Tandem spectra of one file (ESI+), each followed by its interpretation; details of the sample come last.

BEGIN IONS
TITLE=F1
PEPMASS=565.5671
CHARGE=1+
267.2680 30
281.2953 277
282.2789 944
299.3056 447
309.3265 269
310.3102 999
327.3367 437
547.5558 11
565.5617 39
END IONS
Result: Composition C36H73N2O2+; not identified further. Retention 58.6 min.
Peaks: 565.5617 precursor | 327.3367 C20H43N2O+ | 310.3102 C20H40NO+ | 309.3265 C20H41N2+ | 299.3056 C18H39N2O+ | 282.2789 C18H36NO+ | 281.2953 C18H37N2+

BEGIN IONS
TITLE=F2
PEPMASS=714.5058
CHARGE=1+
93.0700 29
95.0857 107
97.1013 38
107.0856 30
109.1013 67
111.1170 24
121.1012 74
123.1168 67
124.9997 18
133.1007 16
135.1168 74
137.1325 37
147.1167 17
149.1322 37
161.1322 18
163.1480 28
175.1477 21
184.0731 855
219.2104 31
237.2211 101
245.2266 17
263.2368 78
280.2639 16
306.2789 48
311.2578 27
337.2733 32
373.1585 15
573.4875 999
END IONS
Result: Composition C39H73NO8P+; not identified further. Retention 48.0 min.
Peaks: 573.4875 C37H65O4+ | 306.2789 C20H36NO+ | 263.2368 C18H31O+ | 237.2211 C16H29O+ | 184.0731 C5H15NO4P+ | 135.1168 C10H15+ | 123.1168 C9H15+ | 121.1012 C9H13+ | 109.1013 C8H13+ | 95.0857 C7H11+

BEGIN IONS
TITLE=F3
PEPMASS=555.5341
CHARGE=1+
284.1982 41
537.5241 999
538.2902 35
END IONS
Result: Composition C35H71O4+; not identified further. Retention 57.3 min.
Peaks: 537.5241 C35H69O3+ (loss of H2O)

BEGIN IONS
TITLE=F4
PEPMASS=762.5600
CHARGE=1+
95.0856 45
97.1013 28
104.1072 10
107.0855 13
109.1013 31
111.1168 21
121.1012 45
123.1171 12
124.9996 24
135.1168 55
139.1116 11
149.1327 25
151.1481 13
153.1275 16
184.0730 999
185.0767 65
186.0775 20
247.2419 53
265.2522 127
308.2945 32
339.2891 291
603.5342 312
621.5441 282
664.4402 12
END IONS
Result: Composition C41H81NO9P+; not identified further. Retention 43.6 min.
Peaks: 621.5441 C39H73O5+ | 603.5342 C39H71O4+ | 339.2891 C21H39O3+ | 265.2522 C18H33O+ | 247.2419 C18H31+ | 184.0730 C5H15NO4P+ | 135.1168 C10H15+ | 121.1012 C9H13+ | 95.0856 C7H11+

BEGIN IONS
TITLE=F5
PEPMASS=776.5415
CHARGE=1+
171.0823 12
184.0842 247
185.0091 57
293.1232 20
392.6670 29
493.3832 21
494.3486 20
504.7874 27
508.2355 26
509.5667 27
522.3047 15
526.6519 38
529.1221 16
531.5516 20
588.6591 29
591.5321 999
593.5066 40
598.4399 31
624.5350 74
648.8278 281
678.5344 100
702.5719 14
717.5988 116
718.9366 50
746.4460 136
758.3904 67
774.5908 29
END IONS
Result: phosphatidylserine; PS 35:1; C41H78NO10P; [M+H]+. Sum composition; the individual chains are not resolved. Retention 50.8 min.
Peaks: 678.5344 C40H72NO7+ (loss of CH7O3P) | 624.5350 C34H75NO6P+ | 591.5321 C38H71O4+ | 185.0091 C7H5O6+

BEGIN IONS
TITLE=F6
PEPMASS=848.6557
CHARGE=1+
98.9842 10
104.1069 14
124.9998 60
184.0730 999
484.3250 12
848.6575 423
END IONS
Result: [M+H]+ of PC O-42:6, C50H90NO7P (rule-based lipid annotation). Retention 58.9 min.
Peaks: 848.6575 precursor | 184.0730 C5H15NO4P+ | 124.9998 C2H6O4P+

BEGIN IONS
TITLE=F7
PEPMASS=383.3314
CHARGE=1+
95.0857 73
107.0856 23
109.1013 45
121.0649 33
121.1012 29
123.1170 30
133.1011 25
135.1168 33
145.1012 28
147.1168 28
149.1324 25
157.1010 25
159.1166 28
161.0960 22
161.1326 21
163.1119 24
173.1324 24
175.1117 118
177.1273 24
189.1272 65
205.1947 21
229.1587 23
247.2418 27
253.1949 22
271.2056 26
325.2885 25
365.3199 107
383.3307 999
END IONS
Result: Composition C27H43O+; not identified further. Class: Steroids and steroid derivatives. Retention 32.3 min.
Peaks: 383.3307 precursor | 365.3199 C27H41+ (loss of H2O) | 325.2885 C24H37+ (loss of C3H6O) | 271.2056 C19H27O+ | 253.1949 C19H25+ | 247.2418 C18H31+ | 229.1587 C16H21O+ | 205.1947 C15H25+ | 189.1272 C13H17O+ | 177.1273 C12H17O+ | 175.1117 C12H15O+ | 173.1324 C13H17+ | 163.1119 C11H15O+ | 161.1326 C12H17+ | 161.0960 C11H13O+ | 159.1166 C12H15+ | 157.1010 C12H13+ | 149.1324 C11H17+ | 147.1168 C11H15+ | 145.1012 C11H13+ | 135.1168 C10H15+ | 133.1011 C10H13+ | 123.1170 C9H15+ | 121.1012 C9H13+ | 121.0649 C8H9O+ | 109.1013 C8H13+ | 107.0856 C8H11+ | 95.0857 C7H11+

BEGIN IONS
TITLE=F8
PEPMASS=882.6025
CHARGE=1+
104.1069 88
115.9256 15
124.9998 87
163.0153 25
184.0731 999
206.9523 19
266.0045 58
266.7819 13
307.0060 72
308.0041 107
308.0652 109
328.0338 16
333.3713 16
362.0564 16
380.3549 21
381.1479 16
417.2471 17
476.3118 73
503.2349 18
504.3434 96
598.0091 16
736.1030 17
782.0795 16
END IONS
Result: phosphatidylcholine; PC 44:10; C52H84NO8P; [M+H]+. Sum composition; the individual chains are not resolved. Retention 51.1 min.
Peaks: 504.3434 C26H51NO6P+ | 476.3118 C24H47NO6P+ | 308.0652 C11H17O8P+• | 184.0731 C5H15NO4P+ | 124.9998 C2H6O4P+ | 104.1069 C5H14NO+

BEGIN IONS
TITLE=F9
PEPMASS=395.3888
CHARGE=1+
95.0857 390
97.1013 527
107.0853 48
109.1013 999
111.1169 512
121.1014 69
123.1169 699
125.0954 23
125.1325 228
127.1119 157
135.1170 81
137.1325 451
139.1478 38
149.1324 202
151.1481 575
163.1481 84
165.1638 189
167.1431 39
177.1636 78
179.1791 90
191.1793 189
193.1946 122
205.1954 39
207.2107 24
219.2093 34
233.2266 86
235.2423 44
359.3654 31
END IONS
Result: Ion C26H51O2+, likely [M+H]+ of C26H50O2; structure open. Retention 27.7 min.
Peaks: 235.2423 C17H31+ | 193.1946 C14H25+ | 191.1793 C14H23+ | 179.1791 C13H23+ | 177.1636 C13H21+ | 165.1638 C12H21+ | 163.1481 C12H19+ | 151.1481 C11H19+ | 149.1324 C11H17+ | 137.1325 C10H17+ | 135.1170 C10H15+ | 127.1119 C8H15O+ | 125.1325 C9H17+ | 123.1169 C9H15+ | 121.1014 C9H13+ | 111.1169 C8H15+ | 109.1013 C8H13+ | 107.0853 C8H11+ | 97.1013 C7H13+ | 95.0857 C7H11+

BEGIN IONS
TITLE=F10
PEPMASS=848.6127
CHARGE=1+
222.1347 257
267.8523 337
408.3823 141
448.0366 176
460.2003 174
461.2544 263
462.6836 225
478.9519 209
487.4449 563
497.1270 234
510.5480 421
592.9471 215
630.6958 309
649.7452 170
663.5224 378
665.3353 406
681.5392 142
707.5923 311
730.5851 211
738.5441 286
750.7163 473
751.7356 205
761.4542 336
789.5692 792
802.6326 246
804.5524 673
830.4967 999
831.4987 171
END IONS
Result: phosphatidylethanolamine; PE 44:6; C49H86NO8P; [M+H]+. Sum composition; the individual chains are not resolved. Retention 45.0 min.
Peaks: 804.5524 C46H79NO8P+ (loss of C3H8) | 789.5692 C46H80NO7P+• | 738.5441 C42H77NO7P+ | 460.2003 C25H33O6P+• | 408.3823 C26H50NO2+ | 222.1347 C9H20NO5+

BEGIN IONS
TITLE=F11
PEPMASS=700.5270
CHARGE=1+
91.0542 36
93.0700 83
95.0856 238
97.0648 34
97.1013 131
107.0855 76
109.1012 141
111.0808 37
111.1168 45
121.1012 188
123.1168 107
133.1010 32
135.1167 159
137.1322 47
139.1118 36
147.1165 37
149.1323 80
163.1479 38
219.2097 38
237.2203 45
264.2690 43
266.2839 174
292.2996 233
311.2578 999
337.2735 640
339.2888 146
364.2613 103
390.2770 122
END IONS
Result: Lipid PE O-34:3 (C39H74NO7P, [M+H]+); chains and positions are not fixed. Retention 53.9 min.
Peaks: 390.2770 C20H41NO4P+ | 364.2613 C18H39NO4P+ | 339.2888 C21H39O3+ | 337.2735 C21H37O3+ | 311.2578 C19H35O3+ | 292.2996 C20H38N+ | 266.2839 C18H36N+ | 264.2690 C18H34N+ | 237.2203 C16H29O+ | 149.1323 C11H17+ | 137.1322 C10H17+ | 135.1167 C10H15+ | 123.1168 C9H15+ | 121.1012 C9H13+ | 111.1168 C8H15+ | 109.1012 C8H13+ | 107.0855 C8H11+ | 97.1013 C7H13+ | 95.0856 C7H11+ | 93.0700 C7H9+

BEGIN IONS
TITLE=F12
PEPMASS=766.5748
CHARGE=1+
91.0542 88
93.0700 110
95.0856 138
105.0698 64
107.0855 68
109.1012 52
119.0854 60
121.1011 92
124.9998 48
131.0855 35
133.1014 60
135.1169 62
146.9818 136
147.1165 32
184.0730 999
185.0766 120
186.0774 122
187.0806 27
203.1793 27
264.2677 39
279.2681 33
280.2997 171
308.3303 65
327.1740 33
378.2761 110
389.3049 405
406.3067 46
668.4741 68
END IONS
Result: Composition C44H81NO7P+; not identified further. Retention 57.6 min.
Peaks: 406.3067 C21H45NO4P+ | 389.3049 C25H41O3+ | 378.2761 C19H41NO4P+ | 308.3303 C21H42N+ | 280.2997 C19H38N+ | 184.0730 C5H15NO4P+ | 135.1169 C10H15+ | 133.1014 C10H13+ | 124.9998 C2H6O4P+ | 121.1011 C9H13+ | 119.0854 C9H11+ | 109.1012 C8H13+ | 107.0855 C8H11+ | 105.0698 C8H9+ | 95.0856 C7H11+ | 93.0700 C7H9+ | 91.0542 C7H7+

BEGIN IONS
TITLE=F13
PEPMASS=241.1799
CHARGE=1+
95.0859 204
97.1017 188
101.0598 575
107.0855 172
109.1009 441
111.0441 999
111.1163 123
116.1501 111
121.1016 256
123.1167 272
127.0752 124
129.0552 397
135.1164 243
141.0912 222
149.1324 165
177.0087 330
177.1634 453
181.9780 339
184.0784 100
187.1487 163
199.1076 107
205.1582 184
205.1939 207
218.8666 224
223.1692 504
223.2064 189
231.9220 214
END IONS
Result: Ion formula probably C14H25O3+. Retention 31.0 min.
Peaks: 223.1692 C14H23O2+ (loss of H2O) | 205.1582 C14H21O+ (loss of 2 H2O) | 187.1487 C14H19+ (loss of 3 H2O) | 177.1634 C13H21+ (loss of CH2O2 + H2O) | 149.1324 C11H17+ (loss of C3H8O3) | 141.0912 C8H13O2+ | 135.1164 C10H15+ | 129.0552 C6H9O3+ | 127.0752 C7H11O2+ | 123.1167 C9H15+ | 121.1016 C9H13+ | 111.1163 C8H15+ | 111.0441 C6H7O2+ | 109.1009 C8H13+ | 107.0855 C8H11+ | 101.0598 C5H9O2+ | 97.1017 C7H13+ | 95.0859 C7H11+

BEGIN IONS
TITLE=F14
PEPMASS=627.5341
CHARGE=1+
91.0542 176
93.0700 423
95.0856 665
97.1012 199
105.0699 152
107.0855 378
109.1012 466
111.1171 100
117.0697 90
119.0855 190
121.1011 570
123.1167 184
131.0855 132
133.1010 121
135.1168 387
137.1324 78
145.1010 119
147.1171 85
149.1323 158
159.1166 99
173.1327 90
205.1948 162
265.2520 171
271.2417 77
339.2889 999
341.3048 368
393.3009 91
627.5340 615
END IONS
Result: Ion C41H71O4+, likely [M+H-H2O]+ of C41H72O5; structure open. Retention 46.0 min.
Peaks: 627.5340 precursor | 393.3009 C24H41O4+ | 341.3048 C21H41O3+ | 339.2889 C21H39O3+ | 271.2417 C20H31+ | 265.2520 C18H33O+ | 205.1948 C15H25+ | 173.1327 C13H17+ | 159.1166 C12H15+ | 149.1323 C11H17+ | 147.1171 C11H15+ | 145.1010 C11H13+ | 137.1324 C10H17+ | 135.1168 C10H15+ | 133.1010 C10H13+ | 131.0855 C10H11+ | 123.1167 C9H15+ | 121.1011 C9H13+ | 119.0855 C9H11+ | 117.0697 C9H9+ | 111.1171 C8H15+ | 109.1012 C8H13+ | 107.0855 C8H11+ | 105.0699 C8H9+ | 97.1012 C7H13+ | 95.0856 C7H11+ | 93.0700 C7H9+ | 91.0542 C7H7+

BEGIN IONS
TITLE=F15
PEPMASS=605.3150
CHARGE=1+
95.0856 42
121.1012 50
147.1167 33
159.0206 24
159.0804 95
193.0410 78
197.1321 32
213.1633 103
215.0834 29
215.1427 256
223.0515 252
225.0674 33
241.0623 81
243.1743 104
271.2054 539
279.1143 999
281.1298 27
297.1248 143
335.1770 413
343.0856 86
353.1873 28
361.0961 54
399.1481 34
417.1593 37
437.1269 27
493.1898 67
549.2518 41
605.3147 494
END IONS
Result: [M+H]+, C33H50O6P2, CC(C)(C)c1ccc(OP2OCC3(CO2)COP(Oc2ccc(C(C)(C)C)cc2C(C)(C)C)OC3)c(C(C)(C)C)c1, Bis (2,4-di-tert-butylphenyl) pentaerythritol diphosphite [level 2] No standard was run, so an isomer is possible. Retention 55.8 min.
Peaks: 605.3147 precursor | 335.1770 C19H28O3P+ | 279.1143 C15H20O3P+ | 271.2054 C19H27O+ | 243.1743 C17H23O+ | 223.0515 C11H12O3P+ | 215.1427 C15H19O+ | 213.1633 C16H21+ | 159.0804 C11H11O+

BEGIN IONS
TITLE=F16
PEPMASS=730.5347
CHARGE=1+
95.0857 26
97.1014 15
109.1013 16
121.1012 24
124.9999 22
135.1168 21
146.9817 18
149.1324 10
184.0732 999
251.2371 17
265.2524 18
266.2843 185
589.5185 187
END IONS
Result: Composition C40H77NO8P+; not identified further. Retention 53.4 min.
Peaks: 589.5185 C38H69O4+ | 266.2843 C18H36N+ | 184.0732 C5H15NO4P+

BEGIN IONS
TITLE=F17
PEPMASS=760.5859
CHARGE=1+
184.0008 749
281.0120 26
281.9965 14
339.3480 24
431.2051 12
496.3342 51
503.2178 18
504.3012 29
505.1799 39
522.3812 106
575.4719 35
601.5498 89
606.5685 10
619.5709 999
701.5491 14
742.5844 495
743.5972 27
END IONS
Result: [M+H]+ of PE 37:1, C42H82NO8P (rule-based lipid annotation). Sum composition; the individual chains are not resolved. Retention 37.8 min.
Peaks: 184.0008 C3H7NO6P+

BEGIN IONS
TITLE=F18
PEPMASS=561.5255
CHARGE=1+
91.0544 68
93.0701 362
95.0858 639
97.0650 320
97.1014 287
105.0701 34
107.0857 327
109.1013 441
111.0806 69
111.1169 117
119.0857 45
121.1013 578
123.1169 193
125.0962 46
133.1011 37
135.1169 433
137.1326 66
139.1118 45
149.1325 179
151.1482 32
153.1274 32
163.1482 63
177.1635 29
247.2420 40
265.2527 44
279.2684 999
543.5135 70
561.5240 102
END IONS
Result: Ion C37H69O3+, likely [M+H]+ of C37H68O3; structure open. Retention 56.4 min.
Peaks: 561.5240 precursor | 543.5135 C37H67O2+ (loss of H2O) | 279.2684 C19H35O+ | 265.2527 C18H33O+ | 247.2420 C18H31+ | 163.1482 C12H19+ | 149.1325 C11H17+ | 139.1118 C9H15O+ | 137.1326 C10H17+ | 135.1169 C10H15+ | 125.0962 C8H13O+ | 123.1169 C9H15+ | 121.1013 C9H13+ | 119.0857 C9H11+ | 111.1169 C8H15+ | 111.0806 C7H11O+ | 109.1013 C8H13+ | 107.0857 C8H11+ | 97.1014 C7H13+ | 97.0650 C6H9O+ | 95.0858 C7H11+ | 93.0701 C7H9+ | 91.0544 C7H7+

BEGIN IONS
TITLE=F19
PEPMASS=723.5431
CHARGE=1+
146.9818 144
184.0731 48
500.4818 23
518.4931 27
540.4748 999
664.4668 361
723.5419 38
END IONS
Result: Lipid SM 34:2;O2 (C39H77N2O6P, [M+Na]+); chains and positions are not fixed. Retention 42.9 min.
Peaks: 723.5419 precursor | 664.4668 C36H68NNaO6P+ (loss of C3H9N) | 146.9818 C2H5NaO4P+

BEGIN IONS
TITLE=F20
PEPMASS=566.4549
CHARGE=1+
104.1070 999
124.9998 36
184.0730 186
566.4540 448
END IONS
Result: Composition C30H65NO6P+; not identified further. Retention 38.9 min.
Peaks: 566.4540 precursor | 184.0730 C5H15NO4P+ | 104.1070 C5H14NO+

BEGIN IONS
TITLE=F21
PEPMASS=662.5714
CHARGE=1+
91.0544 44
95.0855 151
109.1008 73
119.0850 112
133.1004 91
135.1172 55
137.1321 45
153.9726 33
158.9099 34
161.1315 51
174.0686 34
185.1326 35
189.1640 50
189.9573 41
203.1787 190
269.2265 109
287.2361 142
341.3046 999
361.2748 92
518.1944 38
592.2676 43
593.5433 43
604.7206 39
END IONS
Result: Tentative: DG 18:0_20:4 (C41H72O5, [M+NH4]+). Retention 60.2 min.
Peaks: 361.2748 C23H37O3+ | 341.3046 C21H41O3+ | 287.2361 C20H31O+ | 269.2265 C20H29+ | 203.1787 C15H23+ | 189.1640 C14H21+ | 185.1326 C14H17+ | 161.1315 C12H17+ | 135.1172 C10H15+ | 133.1004 C10H13+ | 119.0850 C9H11+ | 109.1008 C8H13+ | 95.0855 C7H11+ | 91.0544 C7H7+

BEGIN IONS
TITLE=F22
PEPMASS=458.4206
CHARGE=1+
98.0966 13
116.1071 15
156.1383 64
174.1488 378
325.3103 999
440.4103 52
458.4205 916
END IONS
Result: Ion C27H56NO4+, likely [M+H]+ of C27H55NO4; structure open. Retention 37.2 min.
Structure candidates for C27H55NO4 [M+H]+, most likely first: 10% CCCCCCCCCCCCCCCCCC(=O)OC(C)CN(CC(C)O)CC(C)O (in silico) | 90% none of these
Peaks: 458.4205 precursor | 440.4103 C27H54NO3+ (loss of H2O) | 325.3103 C21H41O2+ | 174.1488 C9H20NO2+ | 156.1383 C9H18NO+

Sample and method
Sample origin: Homo sapiens
Mass spectrometer: LTQ Orbitrap Velos
Study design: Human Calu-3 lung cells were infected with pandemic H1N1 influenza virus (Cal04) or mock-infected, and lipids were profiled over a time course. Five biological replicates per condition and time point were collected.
This injection: treatment: pandemic H1N1 influenza virus (Cal04); time: 12 h; strain: Calu-3; extract: MPLEx chloroform/methanol, organic phase (lipids); method: lipidomics LC-MS/MS, positive mode, C18 column, LTQ Orbitrap Velos; material: cultured lung cells, lipid extract
Data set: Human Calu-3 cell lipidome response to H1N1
